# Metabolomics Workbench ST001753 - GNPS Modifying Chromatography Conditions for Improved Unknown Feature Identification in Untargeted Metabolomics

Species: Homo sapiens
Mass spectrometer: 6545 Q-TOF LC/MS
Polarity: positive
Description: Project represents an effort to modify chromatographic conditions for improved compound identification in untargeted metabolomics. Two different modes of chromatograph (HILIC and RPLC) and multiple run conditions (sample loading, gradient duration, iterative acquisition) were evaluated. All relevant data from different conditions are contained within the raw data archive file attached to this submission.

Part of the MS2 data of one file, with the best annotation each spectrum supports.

{"id": "F1", "charge": "1+", "prec_mz": 545.1362, "rt_seconds": 1009, "moz": [70.065, 72.080, 84.080, 86.989, 136.072, 137.043, 179.044, 223.108, 240.092, 243.131, 300.110, 303.078, 317.112, 318.123, 319.103, 385.239, 476.134, 509.115, 527.125, 528.113, 529.101, 532.303], "intensity": [23, 22, 28, 25, 29, 27, 57, 28, 44, 30, 19, 44, 100, 54, 51, 30, 23, 32, 81, 30, 25, 26], "assignment": ["C4H8N+", "C4H10N+", "C5H10N+", "HF2O3+", "C3H10N3O3+", "", "C8H7N2O3+", "", "C14H11FN3+", "", "", "", "", "", "C14H15N4O5+", "", "", "C19H16F3N8O6+ (loss of 2 H2O)", "C19H18F3N8O7+ (loss of H2O)", "", "C18H16F3N8O8+ (loss of CH4)", ""]}
Annotation: Formula only (level 4): C19H19F3N8O8, [M+H]+.

{"id": "F2", "charge": "1+", "prec_mz": 654.3085, "rt_seconds": 1105, "moz": [110.071, 166.059, 224.113, 234.123, 235.125, 251.149, 252.149, 325.145, 387.134, 403.156, 404.160, 437.227, 438.230, 468.223, 523.205, 541.221, 567.276, 569.216, 626.307, 636.295, 637.295, 654.306], "intensity": [19, 16, 6, 18, 8, 54, 21, 8, 8, 15, 15, 6, 16, 6, 7, 13, 8, 9, 18, 37, 10, 100], "assignment": ["", "C5H7F3N3+", "", "C12H16N3O2+", "", "", "", "C20H22ClN2+", "", "C25H24ClN2O+", "", "", "", "", "C31H32ClF2NO2+•", "", "C34H39ClF3N2+ (loss of C3H5NO2)", "C32H33ClF3N2O2+ (loss of C5H11N)", "", "C37H42ClF3N3O+ (loss of H2O)", "", "C37H44ClF3N3O2+ (precursor)"]}
Annotation: Formula C37H43ClF3N3O2 ([M+H]+), rings plus double bonds: 16. No structure assigned.

{"id": "F3", "charge": "1+", "prec_mz": 135.1165, "rt_seconds": 1129, "moz": [43.017, 44.991, 55.018, 55.055, 56.964, 60.985, 65.040, 66.987, 67.055, 77.038, 79.055, 88.982, 89.039, 90.904, 91.054, 94.050, 95.048, 104.959, 105.070, 107.048, 107.085, 114.993], "intensity": [8, 4, 10, 5, 7, 8, 18, 7, 25, 41, 43, 15, 10, 7, 100, 8, 13, 6, 50, 12, 23, 6], "assignment": ["", "", "", "C4H7+ (loss of C6H8)", "", "", "", "", "", "C6H5+ (loss of C4H10)", "C6H7+ (loss of C4H8)", "", "", "", "C7H7+ (loss of C3H8)", "", "", "", "C8H9+ (loss of C2H6)", "", "C8H11+ (loss of C2H4)", ""]}
Annotation: Composition C10H15+; not identified further. Estimated probability 1.00.

{"id": "F4", "charge": "1+", "prec_mz": 105.0698, "rt_seconds": 1134, "moz": [43.983, 45.049, 51.023, 56.935, 58.083, 58.997, 60.987, 77.039, 78.041, 79.054, 84.996, 103.052, 105.069], "intensity": [5, 5, 85, 2, 3, 3, 7, 100, 1, 30, 1, 13, 5], "assignment": ["", "", "C4H3+ (loss of C4H6)", "", "", "", "", "C6H5+ (loss of C2H4)", "", "C6H7+ (loss of C2H2)", "", "", "C8H9+ (precursor)"]}
Annotation: Composition C8H9+; not identified further. Estimated probability 1.00.

{"id": "F5", "charge": "1+", "prec_mz": 358.2205, "rt_seconds": 1564, "moz": [46.064, 60.055, 60.081, 85.028, 91.054, 110.070, 133.103, 144.098, 151.112, 172.086, 194.117, 195.110, 197.096, 201.123, 225.099, 226.080, 229.856, 250.944, 269.049, 284.981, 340.131, 358.221], "intensity": [28, 32, 63, 100, 20, 33, 79, 20, 43, 30, 25, 28, 22, 26, 36, 22, 23, 26, 20, 20, 33, 74], "assignment": ["C2H8N+", "", "C3H10N+", "C4H5O2+", "C7H7+", "", "", "", "C10H15O+", "", "C11H16NO2+", "", "", "", "C11H15NO4+•", "", "", "", "", "", "", "C18H32NO6+ (precursor)"]}
Annotation: [M+H]+ of CAR 11:2;O2, C18H31NO6 (rule-based lipid annotation).

{"id": "F6", "charge": "1+", "prec_mz": 327.1976, "rt_seconds": 1608, "moz": [43.017, 45.034, 57.069, 70.076, 84.080, 87.044, 89.060, 98.984, 104.105, 133.085, 141.968, 155.105, 181.082, 185.082, 194.862, 197.866, 236.808, 250.959, 263.163, 284.106, 309.889, 319.081], "intensity": [7, 100, 13, 7, 5, 14, 59, 29, 8, 18, 12, 9, 9, 9, 5, 9, 9, 5, 10, 17, 6, 8], "assignment": ["C2H3O+", "C2H5O+", "C4H9+", "", "", "C4H7O2+", "", "", "", "", "", "", "", "", "", "", "", "", "C16H23O3+ (loss of C2H8S)", "", "", ""]}
Annotation: Likely formula C18H30O3S ([M+H]+, ion C18H31O3S+). Likely class: Benzene and substituted derivatives. Estimated probability 0.95.
Ranked candidates for C18H30O3S [M+H]+: Dodecylbenzenesulfonic acid, CCCCCCCCCCCCc1ccc(S(=O)(=O)O)cc1: 9%; 2-dodecylbenzenesulfonic acid, CCCCCCCCCCCCc1ccccc1S(=O)(=O)O: 4%; not listed: 87%

{"id": "F7", "charge": "1+", "prec_mz": 318.2258, "rt_seconds": 1744, "moz": [60.080, 70.067, 85.028, 121.102, 129.075, 134.900, 144.079, 145.047, 159.092, 166.061, 174.012, 198.096, 203.069, 229.098, 241.094, 243.093, 255.135, 257.866, 269.127, 290.098, 291.154, 318.223], "intensity": [15, 11, 100, 9, 7, 11, 9, 25, 9, 6, 7, 7, 7, 7, 7, 5, 11, 5, 6, 7, 10, 13], "assignment": ["C3H10N+", "", "C4H5O2+", "", "", "", "", "", "", "", "", "", "", "", "", "", "", "", "", "", "", ""]}
Annotation: Level 3: CAR 9:0;O | C16H31NO5 | [M+H]+.

{"id": "F8", "charge": "1+", "prec_mz": 185.1166, "rt_seconds": 1901, "moz": [43.019, 53.940, 55.017, 57.034, 67.055, 67.935, 69.033, 77.038, 78.035, 79.055, 81.070, 83.050, 91.053, 93.070, 94.065, 95.085, 98.941, 105.067, 107.086, 119.085, 121.100, 153.024], "intensity": [13, 11, 13, 12, 62, 8, 13, 9, 13, 100, 13, 28, 40, 80, 8, 12, 9, 9, 36, 11, 58, 8], "assignment": ["", "", "C3H3O+", "C3H5O+", "C5H7+", "", "C4H5O+", "C6H5+", "", "C6H7+", "C6H9+", "", "C7H7+ (loss of C3H10O3)", "C7H9+ (loss of C3H8O3)", "", "C7H11+ (loss of C3H6O3)", "", "", "C8H11+ (loss of C2H6O3)", "C9H11+ (loss of CH6O3)", "C9H13+ (loss of CH2O2 + H2O)", ""]}
Annotation: Likely formula C10H16O3 ([M+H]+, ion C10H17O3+). Estimated probability 0.78.

{"id": "F9", "charge": "1+", "prec_mz": 209.0796, "rt_seconds": 1918, "moz": [55.934, 56.940, 67.055, 68.982, 73.938, 79.055, 81.034, 81.069, 93.033, 93.068, 107.086, 109.064, 118.917, 123.097, 129.068, 135.081, 135.117, 145.100, 165.087, 177.000, 191.070, 191.115], "intensity": [7, 11, 16, 8, 13, 24, 7, 15, 11, 7, 17, 18, 7, 7, 8, 69, 10, 7, 13, 11, 100, 9], "assignment": ["", "", "", "", "", "C6H7+", "", "C6H9+", "C6H5O+", "", "C8H11+", "C7H9O+", "", "", "", "C9H11O+ (loss of C2H2O3)", "", "", "", "", "C11H11O3+ (loss of H2O)", ""]}
Annotation: Composition C11H13O4+; not identified further. Estimated probability 0.95.

{"id": "F10", "charge": "1+", "prec_mz": 153.0906, "rt_seconds": 1972, "moz": [43.018, 43.056, 55.054, 55.935, 57.070, 67.055, 69.072, 77.040, 83.937, 84.937, 91.055, 93.068, 95.037, 95.085, 97.027, 104.959, 105.069, 106.953, 107.086, 111.045, 124.956, 136.038], "intensity": [100, 28, 41, 8, 11, 42, 14, 11, 26, 18, 14, 16, 26, 18, 14, 43, 15, 8, 23, 21, 13, 12], "assignment": ["C2H3O+", "", "C4H7+ (loss of C5H6O2)", "", "C4H9+ (loss of C5H4O2)", "C5H7+ (loss of C4H6O2)", "", "", "", "", "C7H7+ (loss of C2H6O2)", "", "", "C7H11+ (loss of C2H2O2)", "", "", "C8H9+ (loss of CH4O2)", "", "", "C6H7O2+ (loss of C3H6)", "", ""]}
Annotation: Composition C9H13O2+; not identified further. Estimated probability 0.98.

{"id": "F11", "charge": "1+", "prec_mz": 358.2585, "rt_seconds": 2121, "moz": [55.054, 60.080, 71.068, 74.097, 81.069, 85.028, 95.086, 97.101, 109.100, 118.075, 133.100, 137.963, 148.111, 151.145, 153.134, 179.143, 214.008, 256.051, 260.013, 311.826, 312.905, 358.257], "intensity": [23, 33, 16, 28, 13, 100, 86, 18, 13, 16, 40, 51, 24, 31, 14, 31, 18, 24, 17, 16, 14, 89], "assignment": ["C4H7+", "C3H10N+", "", "", "C6H9+", "C4H5O2+", "C7H11+", "C7H13+", "", "", "", "", "C10H14N+", "", "", "C12H19O+", "", "", "", "", "", "C19H36NO5+ (precursor)"]}
Annotation: acylcarnitine; CAR 12:1;O; C19H35NO5; [M+H]+.

{"id": "F12", "charge": "1+", "prec_mz": 356.2428, "rt_seconds": 2127, "moz": [43.018, 60.045, 60.081, 67.055, 70.066, 71.051, 72.080, 85.029, 93.070, 103.037, 120.081, 129.101, 135.117, 153.126, 195.138, 197.075, 237.938, 311.053, 311.297, 313.096, 323.132, 356.242], "intensity": [25, 19, 53, 28, 26, 42, 49, 100, 52, 24, 45, 19, 31, 58, 23, 30, 22, 16, 20, 14, 19, 82], "assignment": ["C2H3O+", "C2H6NO+", "C3H10N+", "", "", "", "C4H10N+", "C4H5O2+", "C7H9+", "", "C8H10N+", "", "C10H15+", "", "C12H19O2+", "", "", "", "", "", "", "C19H34NO5+ (precursor)"]}
Annotation: Fragments are those of a acylcarnitine. Mass fits CAR 12:2;O, C19H33NO5, as [M+H]+. Only the carbons, unsaturation and extra oxygens of the chain are known.

{"id": "F13", "charge": "1+", "prec_mz": 105.0698, "rt_seconds": 2165, "moz": [46.986, 50.011, 51.023, 58.067, 60.083, 60.987, 61.998, 76.933, 77.039, 77.071, 79.054, 103.056, 105.070], "intensity": [2, 1, 49, 6, 3, 2, 2, 5, 100, 2, 13, 4, 5], "assignment": ["", "", "C4H3+ (loss of C4H6)", "", "", "", "", "", "C6H5+ (loss of C2H4)", "", "C6H7+ (loss of C2H2)", "", "C8H9+ (precursor)"]}
Annotation: Composition C8H9+; not identified further. Estimated probability 1.00.

{"id": "F14", "charge": "1+", "prec_mz": 398.2526, "rt_seconds": 2306, "moz": [43.017, 85.028, 86.093, 121.063, 129.100, 135.079, 173.127, 177.060, 183.113, 191.138, 201.129, 219.136, 275.806, 301.023, 303.080, 306.872, 309.131, 354.977, 380.064, 381.044, 381.257, 398.253], "intensity": [24, 82, 16, 25, 15, 66, 22, 16, 27, 16, 23, 26, 16, 14, 16, 29, 18, 15, 38, 15, 15, 100], "assignment": ["C2H3O+", "C4H5O2+", "", "", "", "", "", "", "", "", "", "", "", "", "", "", "", "", "", "", "", "C21H36NO6+ (precursor)"]}
Annotation: acylcarnitine; CAR 14:3;O2; C21H35NO6; [M+H]+.

{"id": "F15", "charge": "1+", "prec_mz": 634.2593, "rt_seconds": 2437, "moz": [70.065, 72.081, 86.095, 110.071, 175.117, 213.081, 299.105, 299.137, 300.118, 352.156, 354.151, 419.238, 500.215, 545.272, 556.077, 590.910, 598.833, 599.215, 605.002, 616.060, 616.245, 634.256], "intensity": [68, 23, 14, 9, 13, 14, 11, 29, 17, 9, 8, 14, 9, 8, 12, 10, 12, 11, 10, 9, 25, 100], "assignment": ["C4H8N+", "C4H10N+", "", "C5H8N3+", "", "", "", "", "", "", "", "", "C27H29F3N3O3+", "", "", "", "", "", "", "", "C29H33F3N7O5+ (loss of H2O)", "C29H35F3N7O6+ (precursor)"]}
Annotation: Ion C29H35F3N7O6+; neutral C29H34F3N7O6, RDBE 15; structure open.

{"id": "F16", "charge": "1+", "prec_mz": 346.2575, "rt_seconds": 2461, "moz": [57.035, 57.058, 60.081, 67.055, 85.028, 86.098, 93.068, 103.037, 109.099, 110.069, 136.075, 149.130, 157.048, 162.077, 168.031, 174.087, 175.946, 191.079, 235.169, 287.184, 315.130, 346.257], "intensity": [13, 20, 21, 12, 100, 16, 16, 14, 14, 17, 12, 15, 22, 14, 18, 23, 15, 15, 13, 12, 18, 36], "assignment": ["", "", "C3H10N+", "C5H7+", "C4H5O2+", "", "", "", "", "", "C8H10NO+", "", "C7H9O4+", "", "", "", "", "", "C15H23O2+", "C15H27O5+ (loss of C3H9N)", "", "C18H36NO5+ (precursor)"]}
Annotation: [M+H]+ of CAR 11:0;O, C18H35NO5 (rule-based lipid annotation).

{"id": "F17", "charge": "1+", "prec_mz": 213.1478, "rt_seconds": 2643, "moz": [41.040, 55.054, 67.054, 69.034, 69.070, 70.957, 72.937, 79.055, 81.070, 83.050, 85.064, 91.054, 93.070, 95.085, 105.068, 107.085, 109.066, 110.952, 122.987, 124.968, 128.962, 146.988], "intensity": [29, 26, 100, 15, 19, 14, 70, 43, 74, 19, 15, 18, 58, 48, 25, 21, 15, 14, 17, 16, 32, 19], "assignment": ["", "C4H7+", "C5H7+", "C4H5O+", "C5H9+", "", "", "C6H7+", "C6H9+", "C5H7O+", "C5H9O+", "C7H7+", "C7H9+", "C7H11+", "", "C8H11+", "", "", "", "", "", ""]}
Annotation: Composition C12H21O3+; not identified further. Estimated probability 1.00.

{"id": "F18", "charge": "1+", "prec_mz": 135.0438, "rt_seconds": 2671, "moz": [43.018, 55.018, 55.055, 57.034, 65.038, 67.018, 75.001, 77.038, 79.053, 80.049, 80.057, 81.067, 91.053, 92.061, 93.033, 105.070, 107.048, 111.981, 115.053, 117.042, 117.068, 135.042], "intensity": [67, 12, 8, 6, 100, 5, 5, 73, 7, 5, 4, 4, 20, 7, 17, 9, 4, 10, 32, 4, 9, 15], "assignment": ["C2H3O+ (loss of C6H4O)", "C3H3O+ (loss of C5H4O)", "", "", "C5H5+ (loss of C3H2O2)", "C4H3O+ (loss of C4H4O)", "", "C6H5+ (loss of C2H2O2)", "C6H7+ (loss of C2O2)", "", "", "", "", "", "C6H5O+ (loss of C2H2O)", "", "", "", "", "", "", ""]}
Annotation: Composition C8H7O2+; not identified further. Estimated probability 1.00.

{"id": "F19", "charge": "1+", "prec_mz": 149.0957, "rt_seconds": 2682, "moz": [42.034, 43.018, 53.039, 55.017, 55.055, 55.936, 65.038, 67.054, 77.039, 79.055, 81.069, 91.054, 92.900, 93.032, 93.069, 101.939, 103.053, 105.069, 107.050, 116.063, 121.029, 121.065], "intensity": [14, 16, 19, 25, 20, 21, 100, 32, 22, 28, 15, 41, 15, 82, 28, 16, 35, 20, 24, 19, 46, 20], "assignment": ["", "C2H3O+", "C4H5+ (loss of C6H8O)", "C3H3O+ (loss of C7H10)", "C4H7+ (loss of C6H6O)", "", "C5H5+ (loss of C5H8O)", "C5H7+ (loss of C5H6O)", "C6H5+ (loss of C4H8O)", "C6H7+ (loss of C4H6O)", "C6H9+ (loss of C4H4O)", "C7H7+ (loss of C3H6O)", "", "", "C7H9+ (loss of C3H4O)", "", "", "", "C7H7O+ (loss of C3H6)", "", "", "C8H9O+ (loss of C2H4)"]}
Annotation: Composition C10H13O+; not identified further. Estimated probability 0.99.

{"id": "F20", "charge": "1+", "prec_mz": 177.0904, "rt_seconds": 2742, "moz": [43.017, 51.024, 56.050, 59.013, 83.013, 91.053, 93.069, 95.085, 103.055, 105.001, 105.070, 107.050, 117.069, 118.076, 119.014, 121.066, 121.101, 129.985, 135.047, 135.078, 144.943, 148.992], "intensity": [3, 5, 25, 35, 29, 22, 11, 3, 19, 4, 81, 43, 100, 78, 3, 48, 14, 14, 3, 14, 3, 5], "assignment": ["", "", "", "C2H3O2+", "C4H3O2+ (loss of C7H10)", "", "C7H9+ (loss of C4H4O2)", "", "", "", "C8H9+ (loss of C3H4O2)", "", "C9H9+ (loss of C2H4O2)", "", "", "", "C9H13+ (loss of C2O2)", "", "", "", "", ""]}
Annotation: Composition C11H13O2+; not identified further. Another ion of the same compound would help confirm this. Estimated probability 0.96.

{"id": "F21", "charge": "1+", "prec_mz": 426.2822, "rt_seconds": 2800, "moz": [60.081, 81.069, 83.049, 85.029, 100.112, 108.045, 109.104, 135.043, 135.080, 144.101, 149.095, 168.018, 209.116, 229.155, 250.144, 251.909, 285.185, 292.969, 335.120, 364.056, 364.118, 426.281], "intensity": [74, 15, 14, 47, 15, 15, 21, 16, 40, 23, 20, 20, 45, 26, 28, 16, 21, 18, 22, 15, 16, 100], "assignment": ["C3H10N+", "C6H9+", "C5H7O+", "C4H5O2+", "C6H14N+", "C6H6NO+", "", "C8H7O2+", "C9H11O+", "C7H14NO2+", "C10H13O+", "", "", "", "C14H20NO3+", "", "", "", "", "", "", "C23H40NO6+ (precursor)"]}
Annotation: Level 3: CAR 16:3;O2 | C23H39NO6 | [M+H]+.

{"id": "F22", "charge": "1+", "prec_mz": 227.1638, "rt_seconds": 2876, "moz": [41.039, 43.018, 55.055, 57.034, 57.071, 67.054, 69.069, 81.070, 83.086, 86.955, 93.070, 94.998, 99.958, 107.085, 109.100, 117.069, 121.101, 157.103, 167.123, 167.860, 194.863, 195.047], "intensity": [22, 12, 32, 22, 68, 17, 88, 43, 100, 12, 45, 19, 11, 16, 11, 23, 20, 11, 9, 25, 15, 13], "assignment": ["C3H5+", "C2H3O+", "C4H7+", "", "C4H9+", "C5H7+", "C5H9+", "C6H9+", "C6H11+", "", "C7H9+", "", "", "C8H11+", "", "C9H9+", "C9H13+", "", "", "", "", ""]}
Annotation: Composition C13H23O3+; not identified further. Estimated probability 0.99.

{"id": "F23", "charge": "1+", "prec_mz": 135.0801, "rt_seconds": 2889, "moz": [41.039, 43.018, 53.978, 55.018, 55.054, 55.934, 60.986, 67.055, 77.038, 78.987, 79.054, 81.068, 91.054, 92.024, 93.068, 100.915, 103.055, 103.953, 105.071, 107.049, 107.087, 135.078], "intensity": [22, 21, 21, 19, 26, 14, 13, 50, 100, 14, 43, 10, 81, 13, 8, 23, 10, 9, 22, 27, 21, 34], "assignment": ["C3H5+ (loss of C6H6O)", "C2H3O+ (loss of C7H8)", "", "C3H3O+ (loss of C6H8)", "C4H7+ (loss of C5H4O)", "", "", "C5H7+ (loss of C4H4O)", "C6H5+ (loss of C3H6O)", "", "C6H7+ (loss of C3H4O)", "", "C7H7+ (loss of C2H4O)", "", "", "", "C8H7+ (loss of CH4O)", "", "C8H9+ (loss of CH2O)", "C7H7O+ (loss of C2H4)", "", ""]}
Annotation: Likely formula C9H10O ([M+H]+, ion C9H11O+). Estimated probability 0.90.
Ranked candidates for C9H10O [M+H]+: 4-Ethylbenzaldehyde, CCc1ccc(C=O)cc1: 31%; not listed: 69%

{"id": "F24", "charge": "1+", "prec_mz": 386.2879, "rt_seconds": 2960, "moz": [60.081, 85.029, 104.032, 109.104, 115.077, 119.048, 119.083, 122.103, 123.025, 123.115, 124.993, 133.100, 137.095, 160.058, 174.089, 178.031, 199.109, 213.152, 264.005, 279.798, 283.145, 386.291], "intensity": [13, 42, 18, 34, 13, 18, 13, 12, 21, 18, 13, 14, 15, 15, 20, 18, 21, 14, 13, 25, 22, 100], "assignment": ["C3H10N+", "C4H5O2+", "", "", "", "C8H7O+", "", "", "", "", "", "", "C9H13O+", "", "", "", "", "", "", "", "", "C21H40NO5+ (precursor)"]}
Annotation: Level 3: CAR 14:1;O | C21H39NO5 | [M+H]+.

{"id": "F25", "charge": "1+", "prec_mz": 93.0698, "rt_seconds": 3151, "moz": [41.038, 51.023, 51.049, 53.039, 60.987, 62.989, 65.038, 66.046, 77.039, 77.071, 91.053], "intensity": [8, 60, 1, 13, 7, 9, 17, 17, 100, 3, 16], "assignment": ["C3H5+ (loss of C4H4)", "C4H3+ (loss of C3H6)", "", "C4H5+ (loss of C3H4)", "", "", "C5H5+ (loss of C2H4)", "", "C6H5+ (loss of CH4)", "", ""]}
Annotation: Composition C7H9+; not identified further. Estimated probability 1.00.
